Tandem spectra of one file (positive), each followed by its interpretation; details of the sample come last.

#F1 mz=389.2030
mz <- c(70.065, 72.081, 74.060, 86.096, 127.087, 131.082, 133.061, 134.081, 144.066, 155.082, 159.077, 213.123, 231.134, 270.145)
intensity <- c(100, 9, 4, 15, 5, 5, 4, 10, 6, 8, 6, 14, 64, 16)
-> C16H29N4O7+; most likely C16H28N4O7 as [M+H]+. No structure assigned. Class: Polypeptides. Estimated probability 0.99. Retention time: 2.3 min.
Fragment ions: m/z 270.145 C12H20N3O4+; m/z 231.134 C10H19N2O4+; m/z 213.123 C10H17N2O3+; m/z 159.077 C6H11N2O3+; m/z 155.082 C7H11N2O2+; m/z 144.066 C6H10NO3+; m/z 134.081 C5H12NO3+; m/z 131.082 C5H11N2O2+; m/z 127.087 C6H11N2O+; m/z 86.096 C5H12N+; m/z 74.060 C3H8NO+; m/z 72.081 C4H10N+; m/z 70.065 C4H8N+

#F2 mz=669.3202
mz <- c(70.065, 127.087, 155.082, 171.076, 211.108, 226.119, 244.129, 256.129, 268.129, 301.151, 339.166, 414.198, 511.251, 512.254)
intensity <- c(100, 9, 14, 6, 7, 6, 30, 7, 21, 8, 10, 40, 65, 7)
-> C28H45N8O11+; most likely C28H44N8O11 as [M+H]+. No structure assigned. Class: Polypeptides. Estimated probability 0.98. Retention time: 2.3 min.
Fragment ions: m/z 511.251 C22H35N6O8+; m/z 339.166 C15H23N4O5+; m/z 301.151 C12H21N4O5+; m/z 268.129 C12H18N3O4+; m/z 256.129 C11H18N3O4+; m/z 244.129 C10H18N3O4+; m/z 226.119 C10H16N3O3+; m/z 211.108 C10H15N2O3+; m/z 171.076 C7H11N2O3+; m/z 155.082 C7H11N2O2+; m/z 127.087 C6H11N2O+; m/z 70.065 C4H8N+

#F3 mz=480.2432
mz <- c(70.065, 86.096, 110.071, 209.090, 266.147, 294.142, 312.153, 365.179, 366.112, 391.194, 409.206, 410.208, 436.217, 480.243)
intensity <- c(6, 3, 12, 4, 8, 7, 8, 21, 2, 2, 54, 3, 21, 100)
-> C20H35N5NaO7+; most likely C20H35N5O7 as [M+Na]+. No structure assigned. Class: Polypeptides. Estimated probability 0.99. Retention time: 2.5 min.
Fragment ions: m/z 480.243 C20H35N5NaO7+ (precursor); m/z 436.217 C18H31N5NaO6+ loss of C2H4O; m/z 409.206 C17H30N4NaO6+ loss of C3H5NO; m/z 365.179 C15H26N4NaO5+; m/z 312.153 C12H23N3NaO5+; m/z 294.142 C12H21N3NaO4+; m/z 266.147 C11H21N3NaO3+; m/z 209.090 C8H14N2NaO3+; m/z 110.071 C5H8N3+; m/z 86.096 C5H12N+; m/z 70.065 C4H8N+

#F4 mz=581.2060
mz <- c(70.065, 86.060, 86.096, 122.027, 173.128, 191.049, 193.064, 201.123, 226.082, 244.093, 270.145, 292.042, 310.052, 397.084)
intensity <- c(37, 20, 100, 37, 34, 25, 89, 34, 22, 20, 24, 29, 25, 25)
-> C21H37N6O9S2+; most likely C21H36N6O9S2 as [M+H]+. No structure assigned. Class: Polypeptides. Estimated probability 0.95. Retention time: 2.7 min.
Fragment ions: m/z 397.084 C12H21N4O7S2+; m/z 270.145 C12H20N3O4+; m/z 226.082 C9H12N3O4+; m/z 201.123 C9H17N2O3+; m/z 173.128 C8H17N2O2+; m/z 122.027 C3H8NO2S+; m/z 86.096 C5H12N+; m/z 86.060 C4H8NO+; m/z 70.065 C4H8N+
Candidates for C21H36N6O9S2 [M+H]+, with the chance of each: 11% CC(C)CC1NC(=O)C(CO)NC(=O)C(CO)NC(=O)C(N)CSSCC(C(=O)O)NC(=O)C(C)NC1=O (in silico); 89% something else

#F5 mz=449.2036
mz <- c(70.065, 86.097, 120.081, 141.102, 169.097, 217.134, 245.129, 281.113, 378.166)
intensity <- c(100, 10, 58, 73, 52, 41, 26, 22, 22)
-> C21H29N4O7+; most likely C21H28N4O7 as [M+H]+. No structure assigned. Class: Polypeptides. Estimated probability 1.00. Retention time: 2.8 min.
Fragment ions: m/z 378.166 C18H24N3O6+ loss of C3H5NO; m/z 281.113 C13H17N2O5+; m/z 245.129 C14H17N2O2+; m/z 217.134 C13H17N2O+; m/z 169.097 C8H13N2O2+; m/z 141.102 C7H13N2O+; m/z 120.081 C8H10N+; m/z 86.097 C5H12N+; m/z 70.065 C4H8N+
Candidates for C21H28N4O7 [M+H]+, with the chance of each: 22% CC(N)C(=O)N1CCCC1C(=O)NC(Cc1ccccc1)C(=O)NC(CC(=O)O)C(=O)O (in silico); 78% something else

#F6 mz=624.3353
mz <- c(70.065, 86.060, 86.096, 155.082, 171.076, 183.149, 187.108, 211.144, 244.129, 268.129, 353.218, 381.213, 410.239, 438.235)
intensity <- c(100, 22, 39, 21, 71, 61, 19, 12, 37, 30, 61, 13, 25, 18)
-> C28H46N7O9+; most likely C28H45N7O9 as [M+H]+. No structure assigned. Class: Polypeptides. Estimated probability 0.92. Retention time: 2.8 min.
Fragment ions: m/z 438.235 C20H32N5O6+; m/z 268.129 C12H18N3O4+; m/z 244.129 C10H18N3O4+; m/z 211.144 C11H19N2O2+; m/z 187.108 C8H15N2O3+; m/z 183.149 C10H19N2O+; m/z 171.076 C7H11N2O3+; m/z 155.082 C7H11N2O2+; m/z 86.096 C5H12N+; m/z 86.060 C4H8NO+; m/z 70.065 C4H8N+

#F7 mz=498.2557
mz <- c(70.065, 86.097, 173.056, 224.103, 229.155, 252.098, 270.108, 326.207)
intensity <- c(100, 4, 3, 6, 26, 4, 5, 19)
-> C22H36N5O8+; most likely C22H35N5O8 as [M+H]+. No structure assigned. Estimated probability 0.99. Retention time: 3.0 min.
Fragment ions: m/z 326.207 C16H28N3O4+; m/z 270.108 C11H16N3O5+; m/z 252.098 C11H14N3O4+; m/z 229.155 C11H21N2O3+; m/z 224.103 C10H14N3O3+; m/z 86.097 C5H12N+; m/z 70.065 C4H8N+
Candidates for C22H35N5O8 [M+H]+, with the chance of each: 8% CCC(C)C(NC(=O)C1CCCN1C(=O)C1CCCN1C(=O)CNC(=O)C(N)CC(=O)O)C(=O)O (in silico); 7% CC(C)CC(NC(=O)C1CCCN1C(=O)C1CCCN1C(=O)CNC(=O)C(N)CC(=O)O)C(=O)O (in silico); 85% something else

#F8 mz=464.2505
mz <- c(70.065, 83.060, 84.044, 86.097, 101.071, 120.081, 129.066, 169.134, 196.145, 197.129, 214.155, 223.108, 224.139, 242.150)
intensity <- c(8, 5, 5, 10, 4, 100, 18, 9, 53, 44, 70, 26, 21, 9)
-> C22H34N5O6+; most likely C22H33N5O6 as [M+H]+. No structure assigned. Class: Polypeptides. Estimated probability 1.00. Retention time: 3.1 min.
Fragment ions: m/z 242.150 C11H20N3O3+; m/z 224.139 C11H18N3O2+; m/z 223.108 C11H15N2O3+; m/z 214.155 C10H20N3O2+; m/z 197.129 C10H17N2O2+; m/z 196.145 C10H18N3O+; m/z 169.134 C9H17N2O+; m/z 129.066 C5H9N2O2+; m/z 120.081 C8H10N+; m/z 101.071 C4H9N2O+; m/z 86.097 C5H12N+; m/z 84.044 C4H6NO+; m/z 83.060 C4H7N2+; m/z 70.065 C4H8N+
Candidates for C22H33N5O6 [M+H]+, with the chance of each: 16% CCC(C)C(NC(=O)C(N)CCC(N)=O)C(=O)NC(Cc1ccccc1)C(=O)NCC(=O)O (in silico); 5% CC(C)CC(NC(=O)C(N)CCC(N)=O)C(=O)NC(Cc1ccccc1)C(=O)NCC(=O)O (in silico); 79% something else

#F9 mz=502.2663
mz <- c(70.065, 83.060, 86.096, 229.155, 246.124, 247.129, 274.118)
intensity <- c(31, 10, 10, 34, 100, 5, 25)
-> Ion formula C25H36N5O6+; adduct and structure open. Estimated probability 0.95. Retention time: 3.2 min.
Fragment ions: m/z 274.118 C14H16N3O3+; m/z 246.124 C13H16N3O2+; m/z 229.155 C11H21N2O3+; m/z 86.096 C5H12N+; m/z 83.060 C4H7N2+; m/z 70.065 C4H8N+

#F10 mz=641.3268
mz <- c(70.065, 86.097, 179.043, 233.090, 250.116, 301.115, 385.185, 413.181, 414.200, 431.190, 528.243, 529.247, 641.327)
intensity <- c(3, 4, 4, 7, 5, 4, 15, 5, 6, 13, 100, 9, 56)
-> C30H46N6NaO8+; most likely C30H46N6O8 as [M+Na]+. No structure assigned. Class: Polypeptides. Estimated probability 0.99. Retention time: 3.3 min.
Fragment ions: m/z 641.327 C30H46N6NaO8+ (precursor); m/z 528.243 C24H35N5NaO7+; m/z 431.190 C19H28N4NaO6+; m/z 413.181 C19H26N4NaO5+; m/z 250.116 C10H17N3NaO3+; m/z 233.090 C10H14N2NaO3+

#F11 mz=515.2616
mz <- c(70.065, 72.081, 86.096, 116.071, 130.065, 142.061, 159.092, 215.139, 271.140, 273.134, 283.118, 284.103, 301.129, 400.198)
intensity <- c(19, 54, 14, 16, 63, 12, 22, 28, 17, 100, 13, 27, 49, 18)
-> C25H35N6O6+; most likely C25H34N6O6 as [M+H]+. No structure assigned. Estimated probability 0.99. Retention time: 3.3 min.
Fragment ions: m/z 400.198 C20H26N5O4+; m/z 301.129 C15H17N4O3+; m/z 284.103 C15H14N3O3+; m/z 283.118 C14H19O6+; m/z 273.134 C14H17N4O2+; m/z 271.140 C11H19N4O4+; m/z 215.139 C10H19N2O3+; m/z 159.092 C10H11N2+; m/z 142.061 C5H8N3O2+; m/z 130.065 C9H8N+; m/z 116.071 C5H10NO2+; m/z 86.096 C5H12N+; m/z 72.081 C4H10N+; m/z 70.065 C4H8N+
Candidates for C25H34N6O6 [M+H]+, with the chance of each: 23% CC(C)C(NC(=O)C(Cc1c[nH]c2ccccc12)NC(=O)C(N)CC(N)=O)C(=O)N1CCCC1C(=O)O (in silico); 77% something else

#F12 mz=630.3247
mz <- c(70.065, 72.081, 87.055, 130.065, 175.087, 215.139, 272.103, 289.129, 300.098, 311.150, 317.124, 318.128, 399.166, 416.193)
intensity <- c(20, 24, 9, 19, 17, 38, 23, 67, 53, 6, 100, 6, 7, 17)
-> C30H44N7O8+; most likely C30H43N7O8 as [M+H]+. No structure assigned. Class: Polypeptides. Estimated probability 0.90. Retention time: 3.4 min.
Fragment ions: m/z 416.193 C20H26N5O5+; m/z 399.166 C20H23N4O5+; m/z 317.124 C15H17N4O4+; m/z 311.150 C17H19N4O2+; m/z 300.098 C15H14N3O4+; m/z 289.129 C14H17N4O3+; m/z 272.103 C14H14N3O3+; m/z 215.139 C10H19N2O3+; m/z 175.087 C10H11N2O+; m/z 130.065 C9H8N+; m/z 87.055 C3H7N2O+; m/z 72.081 C4H10N+; m/z 70.065 C4H8N+

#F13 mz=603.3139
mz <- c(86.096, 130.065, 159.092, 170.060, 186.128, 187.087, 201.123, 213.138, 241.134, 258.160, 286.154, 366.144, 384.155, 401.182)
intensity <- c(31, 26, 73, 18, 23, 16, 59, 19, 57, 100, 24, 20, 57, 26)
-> C29H43N6O8+; most likely C29H42N6O8 as [M+H]+. No structure assigned. Estimated probability 0.99. Retention time: 3.5 min.
Fragment ions: m/z 401.182 C20H25N4O5+; m/z 384.155 C20H22N3O5+; m/z 366.144 C20H20N3O4+; m/z 286.154 C16H20N3O2+; m/z 258.160 C15H20N3O+; m/z 241.134 C15H17N2O+; m/z 213.138 C14H17N2+; m/z 201.123 C9H17N2O3+; m/z 187.087 C11H11N2O+; m/z 186.128 C13H16N+; m/z 170.060 C11H8NO+; m/z 159.092 C10H11N2+; m/z 130.065 C9H8N+; m/z 86.096 C5H12N+
Candidates for C29H42N6O8 [M+H]+, with the chance of each: 8% CCC(C)C(NC(=O)C(CC(=O)O)NC(=O)C(NC(=O)C(N)Cc1c[nH]c2ccccc12)C(C)C)C(=O)NC(C)C(=O)O (in silico); 7% CC(C)CC(NC(=O)C(CC(=O)O)NC(=O)C(NC(=O)C(N)Cc1c[nH]c2ccccc12)C(C)C)C(=O)NC(C)C(=O)O (in silico); 85% something else

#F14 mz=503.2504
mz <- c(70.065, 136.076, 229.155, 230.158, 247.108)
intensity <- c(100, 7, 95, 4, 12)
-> Ion formula C25H35N4O7+; adduct and structure open. Class: Polypeptides. Estimated probability 1.00. Retention time: 3.6 min.
Fragment ions: m/z 247.108 C13H15N2O3+; m/z 229.155 C11H21N2O3+; m/z 136.076 C8H10NO+; m/z 70.065 C4H8N+

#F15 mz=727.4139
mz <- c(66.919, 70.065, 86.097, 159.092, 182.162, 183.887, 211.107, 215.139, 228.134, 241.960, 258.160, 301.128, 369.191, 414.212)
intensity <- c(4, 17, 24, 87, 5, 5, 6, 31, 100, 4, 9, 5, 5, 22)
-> C36H55N8O8+; most likely C36H54N8O8 as [M+H]+. No structure assigned. Class: Polypeptides. Estimated probability 0.99. Retention time: 3.8 min.
Fragment ions: m/z 414.212 C20H32NO8+; m/z 301.128 C14H21O7+; m/z 258.160 C15H20N3O+; m/z 228.134 C10H18N3O3+; m/z 215.139 C10H19N2O3+; m/z 211.107 C10H15N2O3+; m/z 159.092 C10H11N2+; m/z 86.097 C5H12N+; m/z 70.065 C4H8N+

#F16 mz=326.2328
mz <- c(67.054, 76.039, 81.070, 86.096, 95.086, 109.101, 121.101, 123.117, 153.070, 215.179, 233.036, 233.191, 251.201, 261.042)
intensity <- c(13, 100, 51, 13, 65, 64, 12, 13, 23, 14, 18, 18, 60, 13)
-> Ion formula C18H32NO4+; adduct and structure open. Class: Carboxylic acids and derivatives. Estimated probability 1.00. Retention time: 3.8 min.
Fragment ions: m/z 251.201 C16H27O2+ loss of C2H5NO2; m/z 233.191 C16H25O+ loss of C2H7NO3; m/z 215.179 C16H23+; m/z 153.070 C12H9+; m/z 123.117 C9H15+; m/z 121.101 C9H13+; m/z 109.101 C8H13+; m/z 95.086 C7H11+; m/z 86.096 C5H12N+; m/z 81.070 C6H9+; m/z 76.039 C2H6NO2+; m/z 67.054 C5H7+

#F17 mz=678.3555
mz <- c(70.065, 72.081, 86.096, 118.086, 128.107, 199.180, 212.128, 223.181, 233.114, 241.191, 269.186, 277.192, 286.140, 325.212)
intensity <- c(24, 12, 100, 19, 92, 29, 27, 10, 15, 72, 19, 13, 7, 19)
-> C29H52N5O13+; most likely C29H51N5O13 as [M+H]+. No structure assigned. Class: Carboxylic acids and derivatives. Estimated probability 0.98. Retention time: 3.9 min.
Fragment ions: m/z 325.212 C17H29N2O4+; m/z 286.140 C12H20N3O5+; m/z 277.192 C16H25N2O2+; m/z 269.186 C14H25N2O3+; m/z 241.191 C13H25N2O2+; m/z 233.114 C9H17N2O5+; m/z 223.181 C13H23N2O+; m/z 212.128 C11H18NO3+; m/z 199.180 C11H23N2O+; m/z 128.107 C7H14NO+; m/z 118.086 C5H12NO2+; m/z 86.096 C5H12N+; m/z 72.081 C4H10N+; m/z 70.065 C4H8N+

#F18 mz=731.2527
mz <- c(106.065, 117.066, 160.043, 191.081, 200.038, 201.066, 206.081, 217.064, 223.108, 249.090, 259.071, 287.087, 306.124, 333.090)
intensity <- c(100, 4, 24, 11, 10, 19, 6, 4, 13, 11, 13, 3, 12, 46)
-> Ion formula C33H43N6O9S2+; adduct and structure open. Class: Carboxylic acids and derivatives. Estimated probability 0.92. Retention time: 4.1 min.
Fragment ions: m/z 223.108 C11H15N2O3+; m/z 206.081 C11H12NO3+; m/z 200.038 C8H10NO3S+; m/z 191.081 C10H11N2O2+; m/z 160.043 C6H10NO2S+; m/z 106.065 C7H8N+

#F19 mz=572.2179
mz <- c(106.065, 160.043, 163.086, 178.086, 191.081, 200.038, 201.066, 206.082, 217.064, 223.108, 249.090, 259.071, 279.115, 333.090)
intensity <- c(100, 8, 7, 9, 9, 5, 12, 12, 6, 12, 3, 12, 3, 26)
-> C27H34N5O7S+; most likely C27H33N5O7S as [M+H]+. No structure assigned. Estimated probability 0.96. Retention time: 4.1 min.
Fragment ions: m/z 223.108 C11H15N2O3+; m/z 206.082 C11H12NO3+; m/z 201.066 C11H9N2O2+; m/z 200.038 C8H10NO3S+; m/z 191.081 C10H11N2O2+; m/z 178.086 C10H12NO2+; m/z 163.086 C9H11N2O+; m/z 160.043 C6H10NO2S+; m/z 106.065 C7H8N+

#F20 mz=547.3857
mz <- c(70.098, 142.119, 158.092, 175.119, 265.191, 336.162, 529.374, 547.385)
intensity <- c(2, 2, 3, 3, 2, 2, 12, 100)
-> Ion formula C30H51N4O5+; adduct and structure open. Class: Steroids and steroid derivatives. Estimated probability 0.90. Retention time: 4.7 min.
Fragment ions: m/z 547.385 C30H51N4O5+ (precursor); m/z 529.374 C30H49N4O4+ loss of H2O; m/z 265.191 C15H25N2O2+; m/z 175.119 C6H15N4O2+; m/z 158.092 C6H12N3O2+
Candidates, with the chance of each: 10% 7-oxoaspartylolithocholic acid, CC(CCC(=O)NC(CCCNC(=N)N)C(=O)O)C1CCC2C3C(=O)CC4CC(O)CCC4(C)C3CCC12C as [M+H]+; 7% Arg-CA, CC(CCC(=O)NC(CCCNC(=N)N)C(=O)O)C1CCC2C3C(O)CC4CC(O)CCC4(C)C3CC(O)C12C as [M+H-H2O]+; 6% CC(CCC(=O)NC(CCCNC(=N)N)C(=O)O)C1CCC2C3CCC4CC(O)CCC4(C)C3CC(=O)C12C as [M+H]+ (in silico); 3% CC(CCC(=O)NC(CCCNC(=N)N)C(=O)O)C1CCC2C3CCC4CC(=O)CCC4(C)C3CC(O)C12C as [M+H]+ (in silico); 3% CC(CCC(=O)NC(CCCNC(=N)N)C(=O)O)C1CCC2C3C(O)CC4CC(=O)CCC4(C)C3CCC12C as [M+H]+ (in silico); 71% something else

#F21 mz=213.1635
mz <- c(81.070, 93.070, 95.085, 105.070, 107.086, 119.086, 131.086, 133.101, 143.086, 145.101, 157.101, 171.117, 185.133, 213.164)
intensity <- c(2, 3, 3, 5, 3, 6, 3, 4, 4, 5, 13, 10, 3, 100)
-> Ion formula C16H21+; adduct and structure open. Estimated probability 1.00. Retention time: 5.6 min.
Fragment ions: m/z 213.164 C16H21+ (precursor); m/z 185.133 C14H17+ loss of C2H4; m/z 171.117 C13H15+ loss of C3H6; m/z 157.101 C12H13+ loss of C4H8; m/z 145.101 C11H13+ loss of C5H8; m/z 143.086 C11H11+ loss of C5H10; m/z 133.101 C10H13+ loss of C6H8; m/z 131.086 C10H11+ loss of C6H10; m/z 119.086 C9H11+ loss of C7H10; m/z 107.086 C8H11+; m/z 105.070 C8H9+; m/z 95.085 C7H11+; m/z 93.070 C7H9+; m/z 81.070 C6H9+

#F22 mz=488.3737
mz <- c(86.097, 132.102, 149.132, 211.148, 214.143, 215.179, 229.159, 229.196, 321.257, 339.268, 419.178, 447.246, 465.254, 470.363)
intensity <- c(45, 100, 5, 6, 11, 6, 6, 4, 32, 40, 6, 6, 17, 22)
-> Ion formula C30H50NO4+; adduct and structure open. Class: Steroids and steroid derivatives. Estimated probability 1.00. Retention time: 6.8 min.
Fragment ions: m/z 470.363 C30H48NO3+ loss of H2O; m/z 339.268 C24H35O+; m/z 229.196 C17H25+; m/z 229.159 C16H21O+; m/z 215.179 C16H23+; m/z 214.143 C11H20NO3+; m/z 211.148 C16H19+; m/z 149.132 C11H17+; m/z 132.102 C6H14NO2+; m/z 86.097 C5H12N+

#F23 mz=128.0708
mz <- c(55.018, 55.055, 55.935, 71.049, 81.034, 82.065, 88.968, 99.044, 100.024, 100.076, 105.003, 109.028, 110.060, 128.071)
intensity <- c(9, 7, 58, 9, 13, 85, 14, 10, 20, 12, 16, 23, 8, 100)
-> Ion formula C6H10NO2+; adduct and structure open. Estimated probability 0.98. Retention time: 14.9 min.
Fragment ions: m/z 128.071 C6H10NO2+ (precursor); m/z 110.060 C6H8NO+ loss of H2O; m/z 100.076 C5H10NO+ loss of CO; m/z 99.044 C5H7O2+ loss of CH3N; m/z 82.065 C5H8N+ loss of CH2O2; m/z 81.034 C5H5O+ loss of CH5NO; m/z 71.049 C4H7O+ loss of C2H3NO; m/z 55.055 C4H7+ loss of C2H3NO2; m/z 55.018 C3H3O+ loss of C3H7NO

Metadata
Organism listed for the study: Mammalia
Acquired on: Q Exactive
Study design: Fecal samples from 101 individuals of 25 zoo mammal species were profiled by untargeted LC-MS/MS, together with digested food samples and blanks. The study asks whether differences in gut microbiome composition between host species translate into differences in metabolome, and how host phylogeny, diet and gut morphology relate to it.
Material: in vitro digested food
Extract: 50% methanol
Method: LC-MS/MS, Q Exactive, DDA
Data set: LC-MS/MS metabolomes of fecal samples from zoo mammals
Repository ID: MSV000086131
